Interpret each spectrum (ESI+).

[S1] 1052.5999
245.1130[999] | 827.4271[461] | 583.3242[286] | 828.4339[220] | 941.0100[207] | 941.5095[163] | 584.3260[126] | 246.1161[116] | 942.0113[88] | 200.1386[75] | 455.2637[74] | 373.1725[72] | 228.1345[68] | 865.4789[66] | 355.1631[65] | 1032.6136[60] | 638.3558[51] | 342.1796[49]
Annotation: Unassigned. Elutes at 5.6 min.

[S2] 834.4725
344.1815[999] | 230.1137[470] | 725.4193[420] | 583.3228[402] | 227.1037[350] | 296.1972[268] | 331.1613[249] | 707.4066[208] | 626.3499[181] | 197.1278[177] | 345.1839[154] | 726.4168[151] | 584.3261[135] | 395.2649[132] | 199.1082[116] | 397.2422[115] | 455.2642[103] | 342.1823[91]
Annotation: No confident match or formula. Elutes at 5.4 min.

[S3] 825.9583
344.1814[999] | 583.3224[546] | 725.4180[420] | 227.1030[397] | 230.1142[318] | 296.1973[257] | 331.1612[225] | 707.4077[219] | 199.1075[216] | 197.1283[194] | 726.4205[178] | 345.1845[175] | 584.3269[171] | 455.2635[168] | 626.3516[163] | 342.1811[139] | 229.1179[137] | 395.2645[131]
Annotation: Unassigned. Elutes at 5.4 min.

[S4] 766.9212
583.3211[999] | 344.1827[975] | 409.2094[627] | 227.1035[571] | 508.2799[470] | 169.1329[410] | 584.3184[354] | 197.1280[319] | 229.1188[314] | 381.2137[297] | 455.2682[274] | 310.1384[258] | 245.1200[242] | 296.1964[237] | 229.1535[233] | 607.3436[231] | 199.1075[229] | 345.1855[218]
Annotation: Not annotated. Elutes at 5.8 min.

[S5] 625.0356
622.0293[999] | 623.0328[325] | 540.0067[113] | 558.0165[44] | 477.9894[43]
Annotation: Unassigned. Elutes at 8.2 min.

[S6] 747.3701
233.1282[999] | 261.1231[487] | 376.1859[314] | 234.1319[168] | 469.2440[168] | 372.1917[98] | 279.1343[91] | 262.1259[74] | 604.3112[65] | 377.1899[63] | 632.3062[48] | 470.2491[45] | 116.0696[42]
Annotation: Likely formula C39H50N6O9 ([M+H]+, ion C39H51N6O9+). Class: Polypeptides. Elutes at 5.3 min.
Peaks:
- 116.0696 C5H10NO2+
- 233.1282 C13H17N2O2+
- 261.1231 C14H17N2O3+
- 632.3062 C34H42N5O7+

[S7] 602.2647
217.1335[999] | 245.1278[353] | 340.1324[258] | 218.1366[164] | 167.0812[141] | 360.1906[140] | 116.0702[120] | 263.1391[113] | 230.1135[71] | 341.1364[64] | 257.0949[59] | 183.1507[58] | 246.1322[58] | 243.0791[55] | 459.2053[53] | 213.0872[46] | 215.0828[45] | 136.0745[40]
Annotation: Likely formula C29H39N5O7S ([M+H]+, ion C29H40N5O7S+). Elutes at 4.8 min.
Chance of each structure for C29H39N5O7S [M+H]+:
- CSCCC(NC(=O)C1CCC(=O)N1)C(=O)N1CCCC1C(=O)NC(Cc1ccccc1)C(=O)N1CCCC1C(=O)O (in silico) (0.22)
- none of these (0.78)
Peaks:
- 116.0702 C5H10NO2+
- 136.0745 C8H10NO+
- 167.0812 C8H11N2O2+
- 213.0872 C9H13N2O4+
- 217.1335 C13H17N2O+
- 230.1135 C9H16N3O4+
- 245.1278 C14H17N2O2+

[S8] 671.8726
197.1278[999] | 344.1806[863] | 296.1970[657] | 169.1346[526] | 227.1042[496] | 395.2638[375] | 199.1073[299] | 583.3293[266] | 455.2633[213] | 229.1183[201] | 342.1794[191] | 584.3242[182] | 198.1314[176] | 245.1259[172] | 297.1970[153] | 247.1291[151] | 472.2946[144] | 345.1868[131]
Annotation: Unknown. Elutes at 5.4 min.

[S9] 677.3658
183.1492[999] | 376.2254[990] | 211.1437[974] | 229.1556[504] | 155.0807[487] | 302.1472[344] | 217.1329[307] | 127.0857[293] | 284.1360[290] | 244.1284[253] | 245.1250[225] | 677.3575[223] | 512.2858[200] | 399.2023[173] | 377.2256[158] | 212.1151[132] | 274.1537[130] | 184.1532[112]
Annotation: Likely formula C36H48N6O7 ([M+H]+, ion C36H49N6O7+). Class: Polypeptides. Elutes at 5.2 min.
Chance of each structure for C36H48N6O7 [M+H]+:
- CC(C)CC(NC(=O)C1CCCN1C(=O)C(Cc1ccccc1)NC(=O)C1CCCN1C(=O)CN)C(=O)NC(Cc1ccccc1)C(=O)O (in silico) (0.07)
- CCC(C)C(NC(=O)C1CCCN1C(=O)C(Cc1ccccc1)NC(=O)C1CCCN1C(=O)CN)C(=O)NC(Cc1ccccc1)C(=O)O (in silico) (0.04)
- none of these (0.89)
Peaks:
- 127.0857 C6H11N2O+
- 155.0807 C7H11N2O2+
- 183.1492 C10H19N2O+
- 211.1437 C11H19N2O2+
- 217.1329 C13H17N2O+
- 244.1284 C10H18N3O4+
- 274.1537 C15H20N3O2+
- 302.1472 C16H20N3O3+
- 376.2254 C25H30NO2+
- 677.3575 C36H49N6O7+ (precursor)

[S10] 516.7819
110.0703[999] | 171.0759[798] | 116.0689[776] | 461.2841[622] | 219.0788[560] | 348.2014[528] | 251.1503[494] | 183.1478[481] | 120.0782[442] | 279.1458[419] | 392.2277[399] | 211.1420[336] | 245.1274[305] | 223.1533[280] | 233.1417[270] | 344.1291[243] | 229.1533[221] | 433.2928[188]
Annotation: Unknown. Elutes at 5.0 min.

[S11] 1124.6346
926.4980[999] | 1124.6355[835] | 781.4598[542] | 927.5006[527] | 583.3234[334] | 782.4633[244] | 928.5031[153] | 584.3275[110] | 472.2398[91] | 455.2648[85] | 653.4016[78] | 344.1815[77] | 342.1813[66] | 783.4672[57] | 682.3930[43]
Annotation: Unassigned. Elutes at 4.9 min.

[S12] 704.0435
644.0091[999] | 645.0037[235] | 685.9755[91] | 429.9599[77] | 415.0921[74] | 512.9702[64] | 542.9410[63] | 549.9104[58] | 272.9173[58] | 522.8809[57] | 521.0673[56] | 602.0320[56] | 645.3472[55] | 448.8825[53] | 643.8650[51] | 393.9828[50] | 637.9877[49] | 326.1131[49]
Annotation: Best formula C19H21ClF3N3O20 as [M+H]+; not identified further. Elutes at 8.5 min.
Peaks:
- 522.8809 C9H3ClF3O20+
- 644.0091 C18H18ClF3NO19+
- 645.0037 C17H17ClF3N2O19+

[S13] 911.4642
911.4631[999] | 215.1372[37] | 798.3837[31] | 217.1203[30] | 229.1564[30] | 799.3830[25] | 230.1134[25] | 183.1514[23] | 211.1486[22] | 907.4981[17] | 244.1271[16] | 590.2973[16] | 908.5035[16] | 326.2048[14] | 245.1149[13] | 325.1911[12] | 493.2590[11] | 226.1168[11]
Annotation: Likely formula C46H64N8O10 ([M+Na]+, ion C46H64N8NaO10+). Class: Carboxylic acids and derivatives. This ion alone may not settle the call. Elutes at 5.1 min.

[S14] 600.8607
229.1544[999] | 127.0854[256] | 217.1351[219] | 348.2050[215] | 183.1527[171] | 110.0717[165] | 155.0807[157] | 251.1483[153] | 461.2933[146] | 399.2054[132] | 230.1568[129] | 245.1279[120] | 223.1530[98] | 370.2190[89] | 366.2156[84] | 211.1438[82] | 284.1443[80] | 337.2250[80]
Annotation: Unknown. Elutes at 5.7 min.

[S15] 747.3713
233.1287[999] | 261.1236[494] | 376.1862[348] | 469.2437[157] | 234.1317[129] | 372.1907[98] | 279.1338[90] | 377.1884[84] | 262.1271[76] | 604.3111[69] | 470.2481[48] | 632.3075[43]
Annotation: Likely formula C39H50N6O9 ([M+H]+, ion C39H51N6O9+). Class: Polypeptides. Elutes at 5.3 min.
Peaks:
- 233.1287 C13H17N2O2+
- 261.1236 C14H17N2O3+
- 632.3075 C34H42N5O7+

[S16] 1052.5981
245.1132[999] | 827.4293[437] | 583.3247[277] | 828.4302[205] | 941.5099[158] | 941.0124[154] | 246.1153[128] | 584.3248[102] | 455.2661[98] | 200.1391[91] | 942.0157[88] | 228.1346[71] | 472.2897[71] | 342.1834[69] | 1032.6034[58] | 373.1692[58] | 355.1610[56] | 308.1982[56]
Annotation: No annotation. Elutes at 5.6 min.

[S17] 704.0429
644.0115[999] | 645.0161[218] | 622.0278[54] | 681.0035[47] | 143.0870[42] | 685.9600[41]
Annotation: Best formula C19H21ClF3N3O20 as [M+H]+; not identified further. Elutes at 8.6 min.
Peaks:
- 143.0870 C8H12FO+
- 622.0278 C16H20ClF3NO19+
- 644.0115 C18H18ClF3NO19+

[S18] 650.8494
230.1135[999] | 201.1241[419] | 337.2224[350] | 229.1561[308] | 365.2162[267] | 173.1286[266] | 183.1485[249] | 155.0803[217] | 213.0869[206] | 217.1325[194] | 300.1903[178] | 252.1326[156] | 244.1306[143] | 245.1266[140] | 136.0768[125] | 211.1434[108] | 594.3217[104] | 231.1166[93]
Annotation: No confident match or formula. Elutes at 5.0 min.

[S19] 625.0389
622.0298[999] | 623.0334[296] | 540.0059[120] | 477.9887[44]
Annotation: Not annotated. Elutes at 7.7 min.

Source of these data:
Species: Staphylococcus aureus
Instrument: impact
Time: 3.5 h
Strain: LAC
Medium: CA-MHB
Method: positive polarity, MS2
Study: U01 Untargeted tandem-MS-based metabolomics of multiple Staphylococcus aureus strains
